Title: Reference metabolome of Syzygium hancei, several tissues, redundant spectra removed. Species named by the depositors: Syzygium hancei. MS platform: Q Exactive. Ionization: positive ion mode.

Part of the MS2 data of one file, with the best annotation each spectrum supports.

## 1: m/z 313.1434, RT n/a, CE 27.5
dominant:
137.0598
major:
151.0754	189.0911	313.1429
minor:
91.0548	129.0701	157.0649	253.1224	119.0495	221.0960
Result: The ion is C19H21O4+.
Peak formulas, by exact mass: 91.0548 C7H7+; 119.0495 C8H7O+; 129.0701 C10H9+; 137.0598 C8H9O2+; 151.0754 C9H11O2+; 157.0649 C11H9O+; 189.0911 C12H13O2+; 221.0960 C16H13O+ (C3H8O3 lost); 253.1224 C17H17O2+ (C2H4O2 lost); 313.1429 C19H21O4+ precursor

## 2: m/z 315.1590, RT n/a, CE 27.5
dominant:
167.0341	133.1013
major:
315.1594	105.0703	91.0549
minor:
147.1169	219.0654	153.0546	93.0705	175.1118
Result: The ion is C19H23O4+.
Peak formulas, by exact mass: 91.0549 C7H7+; 93.0705 C7H9+; 105.0703 C8H9+; 133.1013 C10H13+; 147.1169 C11H15+; 153.0546 C8H9O3+; 167.0341 C8H7O4+; 175.1118 C12H15O+; 219.0654 C12H11O4+ (C7H12 lost); 315.1594 C19H23O4+ precursor

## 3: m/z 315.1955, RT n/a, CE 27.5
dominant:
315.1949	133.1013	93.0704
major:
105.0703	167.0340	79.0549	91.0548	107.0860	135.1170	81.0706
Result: The ion is C20H27O3+.
Peak formulas, by exact mass: 79.0549 C6H7+; 81.0706 C6H9+; 91.0548 C7H7+; 93.0704 C7H9+; 105.0703 C8H9+; 107.0860 C8H11+; 133.1013 C10H13+; 135.1170 C10H15+; 315.1949 C20H27O3+ precursor

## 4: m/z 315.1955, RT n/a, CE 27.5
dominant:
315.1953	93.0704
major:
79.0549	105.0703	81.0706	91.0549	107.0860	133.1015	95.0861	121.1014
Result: The ion is C20H27O3+.
Peak formulas, by exact mass: 79.0549 C6H7+; 81.0706 C6H9+; 91.0549 C7H7+; 93.0704 C7H9+; 95.0861 C7H11+; 105.0703 C8H9+; 107.0860 C8H11+; 121.1014 C9H13+; 133.1015 C10H13+; 315.1953 C20H27O3+ precursor

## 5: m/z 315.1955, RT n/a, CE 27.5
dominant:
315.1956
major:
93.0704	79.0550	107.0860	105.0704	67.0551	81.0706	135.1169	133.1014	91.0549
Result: The ion is C20H27O3+.
Peak formulas, by exact mass: 67.0551 C5H7+; 79.0550 C6H7+; 81.0706 C6H9+; 91.0549 C7H7+; 93.0704 C7H9+; 105.0704 C8H9+; 107.0860 C8H11+; 133.1014 C10H13+; 135.1169 C10H15+; 315.1956 C20H27O3+ precursor

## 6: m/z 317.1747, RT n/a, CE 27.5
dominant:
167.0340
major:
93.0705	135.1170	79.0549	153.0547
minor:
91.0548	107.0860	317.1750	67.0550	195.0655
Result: The ion is C19H25O4+.
Peak formulas, by exact mass: 67.0550 C5H7+; 79.0549 C6H7+; 91.0548 C7H7+; 93.0705 C7H9+; 107.0860 C8H11+; 135.1170 C10H15+; 153.0547 C8H9O3+; 167.0340 C8H7O4+; 195.0655 C10H11O4+; 317.1750 C19H25O4+ precursor

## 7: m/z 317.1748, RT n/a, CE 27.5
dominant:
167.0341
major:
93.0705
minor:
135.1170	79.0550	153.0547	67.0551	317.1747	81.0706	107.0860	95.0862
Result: The ion is C19H25O4+.
Peak formulas, by exact mass: 67.0551 C5H7+; 79.0550 C6H7+; 81.0706 C6H9+; 93.0705 C7H9+; 95.0862 C7H11+; 107.0860 C8H11+; 135.1170 C10H15+; 153.0547 C8H9O3+; 167.0341 C8H7O4+; 317.1747 C19H25O4+ precursor

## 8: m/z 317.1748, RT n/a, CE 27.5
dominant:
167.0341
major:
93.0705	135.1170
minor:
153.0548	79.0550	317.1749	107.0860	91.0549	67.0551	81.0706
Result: The ion is C19H25O4+.
Peak formulas, by exact mass: 67.0551 C5H7+; 79.0550 C6H7+; 81.0706 C6H9+; 91.0549 C7H7+; 93.0705 C7H9+; 107.0860 C8H11+; 135.1170 C10H15+; 153.0548 C8H9O3+; 167.0341 C8H7O4+; 317.1749 C19H25O4+ precursor

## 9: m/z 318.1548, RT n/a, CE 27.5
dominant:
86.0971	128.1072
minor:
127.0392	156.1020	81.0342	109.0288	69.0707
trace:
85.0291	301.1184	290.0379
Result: The ion is C14H24NO7+.
Peak formulas, by exact mass: 69.0707 C5H9+; 81.0342 C5H5O+; 85.0291 C4H5O2+; 86.0971 C5H12N+; 109.0288 C6H5O2+; 127.0392 C6H7O3+; 128.1072 C7H14NO+; 156.1020 C8H14NO2+

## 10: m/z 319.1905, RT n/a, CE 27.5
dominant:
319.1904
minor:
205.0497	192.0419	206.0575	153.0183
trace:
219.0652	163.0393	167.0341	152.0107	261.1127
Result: Likely formula C19H26O4 ([M+H]+, ion C19H27O4+). Class: Benzopyrans.
Peak formulas, by exact mass: 153.0183 C7H5O4+; 163.0393 C9H7O3+; 167.0341 C8H7O4+; 192.0419 C10H8O4+•; 205.0497 C11H9O4+; 206.0575 C11H10O4+•; 219.0652 C12H11O4+; 261.1127 C15H17O4+ (C4H10 lost); 319.1904 C19H27O4+ precursor

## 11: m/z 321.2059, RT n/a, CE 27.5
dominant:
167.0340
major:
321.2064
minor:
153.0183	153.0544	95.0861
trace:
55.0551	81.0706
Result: The ion is C19H29O4+.
Peak formulas, by exact mass: 55.0551 C4H7+; 81.0706 C6H9+; 95.0861 C7H11+; 153.0183 C7H5O4+; 153.0544 C8H9O3+; 167.0340 C8H7O4+; 321.2064 C19H29O4+ precursor

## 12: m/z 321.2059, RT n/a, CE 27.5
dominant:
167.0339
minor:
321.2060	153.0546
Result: The ion is C19H29O4+.
Peak formulas, by exact mass: 153.0546 C8H9O3+; 167.0339 C8H7O4+; 321.2060 C19H29O4+ precursor

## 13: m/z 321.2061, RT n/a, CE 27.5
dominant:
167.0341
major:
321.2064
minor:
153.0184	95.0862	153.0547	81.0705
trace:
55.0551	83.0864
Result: The ion is C19H29O4+.
Peak formulas, by exact mass: 55.0551 C4H7+; 81.0705 C6H9+; 83.0864 C6H11+; 95.0862 C7H11+; 153.0184 C7H5O4+; 153.0547 C8H9O3+; 167.0341 C8H7O4+; 321.2064 C19H29O4+ precursor

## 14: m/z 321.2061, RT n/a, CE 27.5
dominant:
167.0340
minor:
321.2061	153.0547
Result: The ion is C19H29O4+.
Peak formulas, by exact mass: 153.0547 C8H9O3+; 167.0340 C8H7O4+; 321.2061 C19H29O4+ precursor

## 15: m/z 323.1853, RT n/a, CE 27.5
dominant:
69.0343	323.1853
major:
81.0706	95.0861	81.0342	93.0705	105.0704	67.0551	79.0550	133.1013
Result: The ion is C18H27O5+.
Peak formulas, by exact mass: 67.0551 C5H7+; 69.0343 C4H5O+; 79.0550 C6H7+; 81.0342 C5H5O+; 81.0706 C6H9+; 93.0705 C7H9+; 95.0861 C7H11+; 105.0704 C8H9+; 133.1013 C10H13+; 323.1853 C18H27O5+ precursor
Candidates for C18H26O5 [M+H]+, with the chance of each: 9% C=C(C)C(=O)OC1CC2OC1CC2CCCCC1COC(=O)C1; 4% C=C(C)C(=O)OC1CC2CC(CCCCC3COC(=O)C3)C1O2; 87% something else

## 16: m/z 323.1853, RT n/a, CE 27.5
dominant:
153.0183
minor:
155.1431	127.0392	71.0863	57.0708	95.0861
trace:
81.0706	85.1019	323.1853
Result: Likely formula C18H26O5 ([M+H]+, ion C18H27O5+).
Peak formulas, by exact mass: 57.0708 C4H9+; 71.0863 C5H11+; 81.0706 C6H9+; 85.1019 C6H13+; 95.0861 C7H11+; 127.0392 C6H7O3+; 153.0183 C7H5O4+; 155.1431 C10H19O+; 323.1853 C18H27O5+ precursor
Candidates for C18H26O5 [M+H]+, with the chance of each: 20% CCCCCCCCCC(O)=CC(=O)c1c(O)cc(O)cc1O (in silico); 4% CCCCCCCCCC(=O)CC(=O)Cc1cc(O)cc(=O)o1 (in silico); 76% something else

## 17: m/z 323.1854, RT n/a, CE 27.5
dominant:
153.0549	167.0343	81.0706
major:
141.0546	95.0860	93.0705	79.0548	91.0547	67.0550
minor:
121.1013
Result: Likely formula C18H26O5 ([M+H]+, ion C18H27O5+).
Peak formulas, by exact mass: 67.0550 C5H7+; 79.0548 C6H7+; 81.0706 C6H9+; 91.0547 C7H7+; 93.0705 C7H9+; 95.0860 C7H11+; 121.1013 C9H13+; 141.0546 C7H9O3+; 153.0549 C8H9O3+; 167.0343 C8H7O4+

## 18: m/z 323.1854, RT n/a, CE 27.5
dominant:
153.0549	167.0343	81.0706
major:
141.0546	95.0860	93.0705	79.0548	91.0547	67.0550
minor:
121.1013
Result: Likely formula C18H26O5 ([M+H]+, ion C18H27O5+).
Peak formulas, by exact mass: 67.0550 C5H7+; 79.0548 C6H7+; 81.0706 C6H9+; 91.0547 C7H7+; 93.0705 C7H9+; 95.0860 C7H11+; 121.1013 C9H13+; 141.0546 C7H9O3+; 153.0549 C8H9O3+; 167.0343 C8H7O4+

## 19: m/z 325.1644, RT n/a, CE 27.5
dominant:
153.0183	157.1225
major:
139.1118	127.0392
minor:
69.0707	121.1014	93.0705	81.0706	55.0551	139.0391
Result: Likely formula C17H24O6 ([M+H]+, ion C17H25O6+).
Peak formulas, by exact mass: 55.0551 C4H7+; 69.0707 C5H9+; 81.0706 C6H9+; 93.0705 C7H9+; 121.1014 C9H13+; 127.0392 C6H7O3+; 139.0391 C7H7O3+; 139.1118 C9H15O+; 153.0183 C7H5O4+; 157.1225 C9H17O2+

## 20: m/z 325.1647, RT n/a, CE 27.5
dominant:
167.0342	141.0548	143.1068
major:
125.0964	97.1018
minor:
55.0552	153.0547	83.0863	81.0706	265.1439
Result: Likely formula C17H24O6 ([M+H]+, ion C17H25O6+).
Peak formulas, by exact mass: 55.0552 C4H7+; 81.0706 C6H9+; 83.0863 C6H11+; 97.1018 C7H13+; 125.0964 C8H13O+; 141.0548 C7H9O3+; 143.1068 C8H15O2+; 153.0547 C8H9O3+; 167.0342 C8H7O4+; 265.1439 C15H21O4+ (C2H4O2 lost)
Candidates for C17H24O6 [M+H]+, with the chance of each: 7% COc1cc(O)cc(O)c1C(=O)CCCCCCCOC(C)=O (in silico); 4% COc1cc(O)c(C(=O)CCCCCCCOC(C)=O)c(O)c1 (in silico); 89% something else
